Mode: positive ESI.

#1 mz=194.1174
194.1171 = 999 "precursor"; 176.1069 = 328 "C11H14NO+ loss of H2O"; 135.0440 = 98 "C8H7O2+ loss of C3H9N"; 124.0505 = 59; 136.0756 = 50 "C8H10NO+ loss of C3H6O"; 148.1121 = 47 "C10H14N+ loss of CH2O2"; 149.0708 = 46; 137.0833 = 35 "C8H11NO+•"; 176.1422 = 18; 130.0171 = 17; 170.9731 = 17; 80.0495 = 11; 111.9679 = 10; 141.9696 = 10; 163.0604 = 9; 134.0959 = 9; 179.0793 = 9; 129.9786 = 9; 162.0907 = 8; 115.0209 = 8; 108.9605 = 7; 142.9777 = 7; 166.0854 = 6; 94.0397 = 6; 142.0605 = 6; 120.0806 = 6; 152.0807 = 5
What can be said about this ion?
Ion formula C11H16NO2+; adduct and structure open. Confidence 0.99. Eluted at 2.4 min.

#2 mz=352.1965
174.1125 = 999 "C8H16NO3+"; 85.0285 = 339 "C4H5O2+"; 143.0702 = 265 "C7H11O3+"; 97.0648 = 216 "C6H9O+"; 334.1863 = 161 "C15H28NO7+ loss of H2O"; 112.0756 = 119 "C6H10NO+"; 83.0492 = 98 "C5H7O+"; 98.0600 = 96 "C5H8NO+"; 125.0597 = 90 "C7H9O2+"; 101.0597 = 89 "C5H9O2+"; 192.1228 = 79 "C8H18NO4+"; 160.0970 = 75 "C7H14NO3+"; 88.0757 = 66 "C4H10NO+"; 111.0440 = 60 "C6H7O2+"; 130.0861 = 57 "C6H12NO2+"; 113.0595 = 54 "C6H9O2+"; 84.0446 = 33; 86.0603 = 25; 114.0914 = 25; 102.0549 = 24; 87.0442 = 22; 156.1013 = 21; 279.0928 = 21; 85.0649 = 20; 75.0444 = 20; 142.0858 = 17; 124.0760 = 16; 82.0654 = 14
What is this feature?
Ion formula probably C15H30NO8+. Confidence 0.90. Eluted at 2.3 min.

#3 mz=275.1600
139.0865 = 999 "C7H11N2O+"; 181.0971 = 463 "C9H13N2O2+ loss of C3H10O3"; 163.0866 = 328 "C9H11N2O+"; 154.0862 = 247 "C8H12NO2+"; 233.1497 = 230 "C10H21N2O4+ loss of C2H2O"; 275.1610 = 228 "precursor"; 215.1391 = 137 "C10H19N2O3+ loss of C2H4O2"; 183.1127 = 76 "C9H15N2O2+ loss of C3H8O3"; 201.1234 = 72 "C9H17N2O3+ loss of C3H6O2"; 140.0703 = 48 "C7H10NO2+"; 257.1492 = 40; 210.9508 = 39; 112.0757 = 33; 225.1237 = 31; 157.0970 = 28; 228.9610 = 17; 170.1178 = 17; 122.0601 = 16; 216.1232 = 16; 113.0596 = 15; 165.1024 = 15; 207.1130 = 14; 243.1342 = 14; 87.0554 = 13; 170.1046 = 13; 84.9597 = 10
Identity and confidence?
Ion formula C12H23N2O5+; adduct and structure open. Confidence 0.95. Eluted at 1.9 min.

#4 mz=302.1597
79.0544 = 999 "C6H7+"; 95.0491 = 430 "C6H7O+"; 107.0490 = 289 "C7H7O+"; 249.1121 = 282 "C14H17O4+ loss of 2 H2O + NH3"; 193.0859 = 232 "C11H13O3+"; 231.1014 = 195 "C14H15O3+ loss of H9NO3"; 267.1227 = 115 "C14H19O5+ loss of H2O + NH3"; 97.0649 = 79 "C6H9O+"; 125.0598 = 67 "C7H9O2+"; 93.0699 = 66 "C7H9+"; 211.0965 = 62 "C11H15O4+ loss of C3H9NO2"; 81.0699 = 61 "C6H9+"; 102.0913 = 60; 111.0443 = 57 "C6H7O2+"; 109.0645 = 54 "C7H9O+"; 91.0542 = 48 "C7H7+"; 237.9089 = 44; 147.0804 = 42 "C10H11O+"; 121.0643 = 42 "C8H9O+"; 129.0702 = 40; 81.0336 = 36; 137.0596 = 33; 133.0648 = 30; 145.0647 = 26; 123.0434 = 25; 143.0851 = 24; 113.0604 = 24; 139.0754 = 24
Annotation?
Ion formula C14H24NO6+; adduct and structure open. Confidence 0.99. Eluted at 2.3 min.

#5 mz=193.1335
193.1329 = 999 "precursor"; 122.0601 = 237 "C7H8NO+ loss of C4H9N"; 138.0913 = 235 "C8H12NO+ loss of C3H5N"; 129.0202 = 162; 175.0864 = 145; 148.1120 = 71 "C10H14N+ loss of CH3NO"; 107.9599 = 63; 176.1071 = 53 "C11H14NO+ loss of NH3"; 128.0194 = 52; 152.1067 = 44 "C9H14NO+ loss of C2H3N"; 147.0308 = 34; 84.0809 = 31 "C5H10N+"; 101.0253 = 29; 148.0752 = 26 "C9H10NO+ loss of C2H7N"; 176.0700 = 26; 94.0649 = 23 "C6H8N+ loss of C5H9NO"; 96.0805 = 20 "C6H10N+ loss of C5H7NO"; 146.0596 = 18; 169.9596 = 18; 121.0645 = 17 "C8H9O+ loss of C3H8N2"; 146.0293 = 16; 134.0593 = 16 "C8H8NO+ loss of C3H9N"; 134.0960 = 16 "C9H12N+ loss of C2H5NO"; 136.0753 = 14 "C8H10NO+ loss of C3H7N"; 110.0599 = 14 "C6H8NO+ loss of C5H9N"; 165.1016 = 13 "C9H13N2O+ loss of C2H4"; 151.9494 = 12; 95.0853 = 11 "C7H11+ loss of C4H6N2O"
Annotation?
Ion formula C11H17N2O+; adduct and structure open. Confidence 0.98. Eluted at 1.0 min.

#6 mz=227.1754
100.1121 = 999 "C6H14N+"; 227.1755 = 441 "precursor"; 209.1650 = 304 "C12H21N2O+ loss of H2O"; 83.0857 = 41 "C6H11+"; 139.0868 = 19; 117.1388 = 16; 163.0021 = 15
Which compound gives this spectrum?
Ion formula C12H23N2O2+; adduct and structure open. Confidence 1.00. Eluted at 0.5 min.

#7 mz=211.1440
211.1438 = 999 "precursor"; 153.1022 = 426 "C8H13N2O+ loss of C3H6O"; 193.1337 = 170 "C11H17N2O+ loss of H2O"; 175.1230 = 79 "C11H15N2+ loss of 2 H2O"; 112.0867 = 29; 152.0705 = 18 "C8H10NO2+ loss of C3H9N"; 169.0966 = 17; 193.0984 = 11; 165.1386 = 10; 151.0749 = 10; 166.0860 = 10; 152.0816 = 10; 85.0643 = 9; 110.0599 = 9; 147.0252 = 9; 110.0960 = 8; 119.0856 = 8; 84.9597 = 8; 95.0855 = 8; 93.0691 = 8; 87.9558 = 7; 124.0755 = 7; 105.0698 = 7; 107.0346 = 7; 105.0339 = 7
What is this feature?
Likely formula C11H18N2O2 ([M+H]+, ion C11H19N2O2+). Confidence 0.73. Eluted at 2.1 min.

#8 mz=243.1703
243.1702 = 999 "precursor"; 181.1334 = 432 "C10H17N2O+ loss of C2H6O2"; 197.1649 = 236 "C11H21N2O+ loss of CH2O2"; 225.1587 = 200; 96.0807 = 176 "C6H10N+"; 112.1120 = 149 "C7H14N+"; 169.1334 = 148 "C9H17N2O+ loss of C3H6O2"; 114.1277 = 124 "C7H16N+"; 152.1069 = 124 "C9H14NO+ loss of C3H9NO2"; 112.0757 = 81 "C6H10NO+"; 207.1498 = 55 "C12H19N2O+ loss of 2 H2O"; 208.1325 = 46 "C12H18NO2+ loss of H2O + NH3"; 201.1239 = 40 "C9H17N2O3+ loss of C3H6"; 95.0854 = 35 "C7H11+"; 140.0707 = 35 "C7H10NO2+"; 180.1377 = 34 "C11H18NO+ loss of CH5NO2"; 110.0597 = 32 "C6H8NO+"; 114.0912 = 29 "C6H12NO+"; 114.0546 = 25 "C5H8NO2+"; 184.0966 = 22 "C9H14NO3+ loss of C3H9N"; 108.0804 = 21 "C7H10N+"; 164.1429 = 20 "C11H18N+ loss of CH5NO3"; 169.0969 = 20 "C8H13N2O2+ loss of C4H10O"; 225.1242 = 19; 124.1117 = 18 "C8H14N+"; 148.0186 = 18; 124.0754 = 17; 151.0863 = 17
Best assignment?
Ion formula C12H23N2O3+; adduct and structure open. Confidence 0.98. Eluted at 1.2 min.

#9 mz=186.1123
186.1125 = 999 "precursor"; 168.1019 = 985 "C9H14NO2+ loss of H2O"; 111.0804 = 581 "C7H11O+ loss of C2H5NO2"; 137.0597 = 197 "C8H9O2+ loss of CH7NO"; 155.0702 = 137 "C8H11O3+ loss of CH5N"; 84.9598 = 120; 85.0649 = 99 "C5H9O+"; 126.0912 = 92 "C7H12NO+ loss of C2H4O2"; 113.0597 = 79 "C6H9O2+ loss of C3H7NO"; 93.0700 = 77 "C7H9+ loss of C2H7NO3"; 126.0550 = 37; 140.1070 = 32; 109.0648 = 32; 144.0655 = 27; 81.0699 = 23; 120.9804 = 23; 102.9700 = 23; 83.0854 = 20; 124.0756 = 20; 98.0599 = 19; 85.9631 = 18; 150.0907 = 18; 163.0024 = 17; 127.0391 = 17; 95.0490 = 15; 154.0859 = 15; 143.9964 = 14; 151.0757 = 14
Annotation?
Ion formula C9H16NO3+; adduct and structure open. Confidence 1.00. Eluted at 2.4 min.

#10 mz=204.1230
126.0913 = 999 "C7H12NO+ loss of C2H6O3"; 154.0862 = 857 "C8H12NO2+ loss of CH6O2"; 204.1223 = 378 "precursor"; 129.0910 = 265 "C7H13O2+ loss of C2H5NO2"; 158.1176 = 179 "C8H16NO2+ loss of CH2O2"; 139.9822 = 147; 88.0757 = 133 "C4H10NO+"; 97.0648 = 109 "C6H9O+"; 112.0757 = 104 "C6H10NO+ loss of C3H8O3"; 111.0679 = 96; 115.0754 = 82 "C6H11O2+ loss of C3H7NO2"; 144.1018 = 71 "C7H14NO2+ loss of C2H4O2"; 83.0492 = 69 "C5H7O+"; 186.1123 = 59 "C9H16NO3+ loss of H2O"; 98.0600 = 57 "C5H8NO+"; 140.0706 = 53 "C7H10NO2+ loss of C2H8O2"; 101.0599 = 38; 138.0549 = 37; 186.1280 = 34; 96.0807 = 31; 85.0650 = 31; 169.0857 = 30; 128.1071 = 26; 96.0443 = 24; 84.9598 = 22; 99.0803 = 21; 116.9662 = 21; 85.0288 = 20
Identity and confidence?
Ion formula C9H18NO4+; adduct and structure open. Confidence 1.00. Eluted at 2.3 min.

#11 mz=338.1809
160.0969 = 999 "C7H14NO3+"; 174.1125 = 195 "C8H16NO3+"; 338.1817 = 178 "precursor"; 84.0445 = 89 "C4H6NO+"; 142.0864 = 87 "C7H12NO2+"; 87.0442 = 80 "C4H7O2+"; 128.0707 = 79 "C6H10NO2+"; 82.0653 = 68 "C5H8N+"; 114.0917 = 65 "C6H12NO+"; 110.0600 = 51 "C6H8NO+"; 192.1230 = 45 "C8H18NO4+"; 320.1720 = 44; 88.0758 = 43 "C4H10NO+"; 98.0602 = 42 "C5H8NO+"; 85.0285 = 41 "C4H5O2+"; 97.0649 = 40; 112.0758 = 33; 116.0704 = 28; 111.0439 = 27; 129.0544 = 26; 101.0598 = 26; 83.0494 = 25; 86.0602 = 22; 100.0758 = 21; 178.1070 = 18; 302.1564 = 16; 132.1020 = 14; 130.0864 = 13
Annotation?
Ion formula C14H28NO8+; adduct and structure open. Confidence 0.99. Eluted at 1.0 min.

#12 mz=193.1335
193.1329 = 999 "precursor"; 175.1229 = 223 "C11H15N2+ loss of H2O"; 176.1069 = 111 "C11H14NO+ loss of NH3"; 107.9598 = 44; 134.0964 = 32 "C9H12N+ loss of C2H5NO"; 175.0869 = 30; 136.0996 = 28 "C8H12N2+•"; 129.0203 = 26; 135.0914 = 23 "C8H11N2+ loss of C3H6O"; 151.0863 = 23 "C8H11N2O+ loss of C3H6"; 148.1116 = 20 "C10H14N+ loss of CH3NO"; 149.1066 = 17 "C9H13N2+ loss of C2H4O"; 176.0700 = 14; 91.0539 = 12 "C7H7+"; 151.9496 = 11; 105.0696 = 10 "C8H9+ loss of C3H8N2O"; 160.0988 = 10; 141.9782 = 10; 147.0804 = 9 "C10H11O+ loss of CH6N2"; 95.0490 = 9 "C6H7O+ loss of C5H10N2"; 148.0748 = 9; 128.0192 = 9; 107.0851 = 8; 152.1063 = 8; 169.9729 = 7; 147.0308 = 7; 133.0646 = 6; 124.0755 = 6
What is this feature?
Ion formula C11H17N2O+; adduct and structure open. Confidence 0.99. Eluted at 2.3 min.

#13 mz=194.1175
194.1174 = 999 "precursor"; 176.1068 = 135 "C11H14NO+ loss of H2O"; 135.0440 = 115 "C8H7O2+ loss of C3H9N"; 130.0166 = 71; 146.0963 = 57 "C10H12N+ loss of CH4O2"; 149.0709 = 40; 158.0962 = 37 "C11H12N+ loss of 2 H2O"; 95.0603 = 33; 148.1121 = 24 "C10H14N+ loss of CH2O2"; 176.0838 = 21 "C11H12O2+•"; 170.9731 = 20; 149.1065 = 19; 148.0272 = 19; 134.0966 = 17 "C9H12N+ loss of C2H4O2"; 102.0216 = 14; 141.9702 = 12; 111.9683 = 12; 142.9778 = 10; 176.0697 = 10; 107.0492 = 9 "C7H7O+ loss of C4H9NO"; 131.0854 = 8 "C10H11+ loss of CH5NO2"; 107.0007 = 8; 100.0397 = 7 "C4H6NO2+ loss of C7H10"; 123.0634 = 7; 121.0762 = 6; 138.0657 = 6; 122.0598 = 6 "C7H8NO+ loss of C4H8O"; 139.0950 = 6
Best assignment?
Ion formula C11H16NO2+; adduct and structure open. Confidence 0.97. Eluted at 1.0 min.

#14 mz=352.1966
174.1125 = 999 "C8H16NO3+"; 352.1974 = 485 "precursor"; 118.0863 = 104 "C5H12NO2+"; 88.0759 = 94 "C4H10NO+"; 188.1279 = 88 "C9H18NO3+"; 156.1022 = 72 "C8H14NO2+"; 334.1872 = 67; 116.0707 = 66 "C5H10NO2+"; 112.0756 = 62 "C6H10NO+"; 98.0601 = 61 "C5H8NO+"; 100.0758 = 58 "C5H10NO+"; 101.0596 = 55 "C5H9O2+"; 142.0863 = 48 "C7H12NO2+"; 96.0810 = 48 "C6H10N+"; 124.0759 = 38; 279.0946 = 37; 128.1072 = 35; 85.0649 = 33; 130.0864 = 33; 192.1230 = 33; 85.0285 = 31; 114.0911 = 27; 102.0913 = 27; 122.0713 = 25; 99.0442 = 23; 84.0443 = 23; 129.0546 = 21; 83.0493 = 20
Annotation?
Ion formula C15H30NO8+; adduct and structure open. Likely class: Organooxygen compounds. Confidence 1.00. Eluted at 1.0 min.

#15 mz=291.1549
193.0972 = 999 "C10H13N2O2+ loss of C2H10O4"; 169.0972 = 815 "C8H13N2O2+"; 179.0815 = 763 "C9H11N2O2+"; 249.1444 = 475 "C10H21N2O5+ loss of C2H2O"; 211.1078 = 355 "C10H15N2O3+ loss of C2H8O3"; 137.0711 = 307 "C7H9N2O+"; 181.0970 = 197 "C9H13N2O2+"; 151.0866 = 156 "C8H11N2O+"; 88.0760 = 137 "C4H10NO+"; 231.1339 = 67 "C10H19N2O4+ loss of C2H4O2"; 170.0819 = 38; 140.0709 = 34; 110.0601 = 33; 213.1225 = 32; 273.1599 = 30; 198.1128 = 27; 204.1241 = 26; 100.0755 = 25; 112.0767 = 25; 155.0821 = 25; 232.1192 = 24; 245.1548 = 24; 139.0738 = 21; 96.0447 = 21; 93.9866 = 19; 110.8833 = 18; 86.9188 = 18
Annotation?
Likely formula C12H22N2O6 ([M+H]+, ion C12H23N2O6+). Confidence 0.96. Eluted at 1.1 min.

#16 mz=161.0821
120.0557 = 999 "C6H6N3+ loss of C2H3N"; 161.0823 = 976 "precursor"; 93.0448 = 662 "C5H5N2+ loss of C3H4N2"; 96.0444 = 290; 121.0635 = 262 "C6H7N3+•"; 119.0605 = 209 "C7H7N2+ loss of CH2N2"; 134.0714 = 190 "C7H8N3+ loss of HCN"; 95.0604 = 176 "C5H7N2+ loss of C3H2N2"; 79.0293 = 132 "C4H3N2+ loss of C4H6N2"; 92.0495 = 112 "C6H6N+ loss of C2H3N3"; 111.0554 = 97; 107.0604 = 68 "C6H7N2+ loss of C2H2N2"; 108.0556 = 67 "C5H6N3+ loss of C3H3N"; 136.0505 = 57; 94.0403 = 42 "C4H4N3+ loss of C4H5N"; 105.0448 = 39; 94.0525 = 38; 80.0498 = 34; 81.0450 = 25; 78.0342 = 23; 110.0598 = 23; 144.0559 = 22; 146.0591 = 22; 137.0584 = 21; 80.0371 = 15; 121.0397 = 13; 84.0443 = 12; 135.0551 = 11
Identity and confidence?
Ion formula C8H9N4+; adduct and structure open. Confidence 1.00. Eluted at 0.1 min.

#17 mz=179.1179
179.1176 = 999 "precursor"; 138.0913 = 249 "C8H12NO+ loss of C2H3N"; 122.0600 = 227 "C7H8NO+ loss of C3H7N"; 134.0964 = 79 "C9H12N+ loss of CH3NO"; 162.0912 = 77 "C10H12NO+ loss of NH3"; 132.0808 = 39 "C9H10N+ loss of CH5NO"; 146.9611 = 36; 128.9508 = 33; 120.0806 = 31 "C8H10N+ loss of C2H5NO"; 94.0651 = 30 "C6H8N+ loss of C4H7NO"; 122.0963 = 22 "C8H12N+ loss of C2H3NO"; 155.9754 = 20; 148.0754 = 15 "C9H10NO+ loss of CH5N"; 110.0962 = 15 "C7H12N+ loss of C3H3NO"; 161.0706 = 15; 135.1038 = 15; 82.0653 = 13 "C5H8N+ loss of C5H7NO"; 117.0546 = 12; 130.0648 = 12 "C9H8N+ loss of CH7NO"; 101.0595 = 11; 93.0696 = 11 "C7H9+ loss of C3H6N2O"; 121.0643 = 11 "C8H9O+ loss of C2H6N2"; 95.0854 = 9; 151.1234 = 8; 95.0493 = 8; 139.9818 = 8; 88.9685 = 8; 137.1066 = 7
Best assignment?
Ion formula C10H15N2O+; adduct and structure open. Confidence 1.00. Eluted at 0.9 min.

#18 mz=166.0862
166.0862 = 999 "precursor"; 148.0756 = 396 "C9H10NO+ loss of H2O"; 102.0218 = 29; 120.0323 = 16; 136.0755 = 16; 148.1112 = 14; 120.0805 = 10; 137.0834 = 10; 142.9669 = 9; 134.0603 = 8; 122.0965 = 5; 138.0548 = 5
Identity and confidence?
Likely formula C9H11NO2 ([M+H]+, ion C9H12NO2+). Confidence 0.94. Eluted at 1.1 min.

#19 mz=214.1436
214.1433 = 999 "precursor"; 136.1120 = 303 "C9H14N+ loss of C2H6O3"; 196.1327 = 280 "C11H18NO2+ loss of H2O"; 119.0856 = 170 "C9H11+ loss of C2H9NO3"; 154.1225 = 136 "C9H16NO+ loss of C2H4O2"; 133.1012 = 105 "C10H13+ loss of CH7NO3"; 141.0005 = 85; 142.0861 = 71 "C7H12NO2+ loss of C4H8O"; 178.1224 = 60 "C11H16NO+ loss of 2 H2O"; 95.0490 = 54 "C6H7O+"; 93.0698 = 48 "C7H9+"; 149.9400 = 46; 105.0697 = 45 "C8H9+"; 88.0392 = 35 "C3H6NO2+"; 158.0268 = 34; 110.0598 = 32 "C6H8NO+"; 196.0961 = 31; 91.0543 = 31 "C7H7+"; 196.1698 = 29; 196.0785 = 28; 95.0853 = 28 "C7H11+"; 84.9595 = 26; 143.9965 = 22; 154.0860 = 21 "C8H12NO2+ loss of C3H8O"; 161.0957 = 21 "C11H13O+ loss of 2 H2O + NH3"; 137.0957 = 21 "C9H13O+ loss of C2H7NO2"; 169.0969 = 19; 140.0702 = 16 "C7H10NO2+ loss of C4H10O"
Identity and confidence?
Likely formula C11H19NO3 ([M+H]+, ion C11H20NO3+). Confidence 0.81. Eluted at 2.3 min.

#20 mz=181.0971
181.0967 = 999 "precursor"; 163.0863 = 250 "C9H11N2O+ loss of H2O"; 139.0864 = 82 "C7H11N2O+ loss of C2H2O"; 164.1070 = 67; 136.1122 = 49; 124.0757 = 47 "C7H10NO+ loss of C2H3NO"; 164.0703 = 42 "C9H10NO2+ loss of NH3"; 82.0651 = 41 "C5H8N+ loss of C4H5NO2"; 116.0019 = 34; 111.9684 = 34; 116.9722 = 31; 140.0707 = 30 "C7H10NO2+ loss of C2H3N"; 153.1018 = 28 "C8H13N2O+ loss of CO"; 153.1134 = 24; 95.0605 = 24 "C5H7N2+ loss of C4H6O2"; 97.9914 = 23; 136.0865 = 20; 129.9786 = 20; 153.0655 = 20 "C7H9N2O2+ loss of C2H4"; 135.0912 = 17 "C8H11N2+ loss of CH2O2"; 84.0807 = 17 "C5H10N+ loss of C4H3NO2"; 117.0050 = 16; 136.0751 = 16 "C8H10NO+ loss of CH3NO"; 108.0805 = 15 "C7H10N+ loss of C2H3NO2"; 157.9737 = 14; 121.0758 = 14 "C7H9N2+ loss of C2H4O2"; 124.1119 = 12; 96.0442 = 12 "C5H6NO+ loss of C4H7NO"
What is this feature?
Ion formula C9H13N2O2+; adduct and structure open. Confidence 0.99. Eluted at 1.0 min.

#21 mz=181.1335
181.1335 = 999 "precursor"; 136.1121 = 198 "C9H14N+ loss of CH3NO"; 124.0757 = 167 "C7H10NO+ loss of C3H7N"; 122.0270 = 80; 140.1070 = 67 "C8H14NO+ loss of C2H3N"; 150.0584 = 54; 122.0712 = 54; 163.0860 = 34; 139.0976 = 32; 81.0449 = 32 "C4H5N2+"; 111.9685 = 28; 164.1067 = 28 "C10H14NO+ loss of NH3"; 98.0965 = 19 "C6H12N+ loss of C4H5NO"; 96.0810 = 19 "C6H10N+ loss of C4H7NO"; 129.9783 = 17; 122.0961 = 16 "C8H12N+ loss of C2H5NO"; 116.9719 = 16; 136.0757 = 15 "C8H10NO+ loss of C2H7N"; 116.0019 = 14; 108.0806 = 12 "C7H10N+ loss of C3H7NO"; 153.1131 = 10; 157.9738 = 10; 164.0701 = 9; 84.9597 = 9; 135.0916 = 8 "C8H11N2+ loss of C2H6O"; 97.9912 = 8; 81.0336 = 8; 140.0817 = 7
Best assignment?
Ion formula C10H17N2O+; adduct and structure open. Confidence 0.98. Eluted at 0.9 min.

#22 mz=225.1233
133.0760 = 999 "C8H9N2+ loss of C3H8O3"; 175.0866 = 488 "C10H11N2O+ loss of CH6O2"; 225.1241 = 119 "precursor"; 207.1127 = 57 "C11H15N2O2+ loss of H2O"; 134.0601 = 56 "C8H8NO+ loss of C3H9NO2"; 193.0972 = 50 "C10H13N2O2+ loss of CH4O"; 177.1018 = 20; 159.9693 = 16; 113.9637 = 13; 166.0863 = 11; 207.1500 = 10
What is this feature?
Likely formula C11H16N2O3 ([M+H]+, ion C11H17N2O3+). Likely class: Benzene and substituted derivatives. Confidence 0.90. Eluted at 2.0 min.

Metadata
Source given for the study: environmental samples
Acquired on: Q Exactive
Material: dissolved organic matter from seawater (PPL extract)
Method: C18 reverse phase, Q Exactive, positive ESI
Extract: solid phase extraction (PPL), methanol
Study: Lab ETNP 2017 and 2018
MassIVE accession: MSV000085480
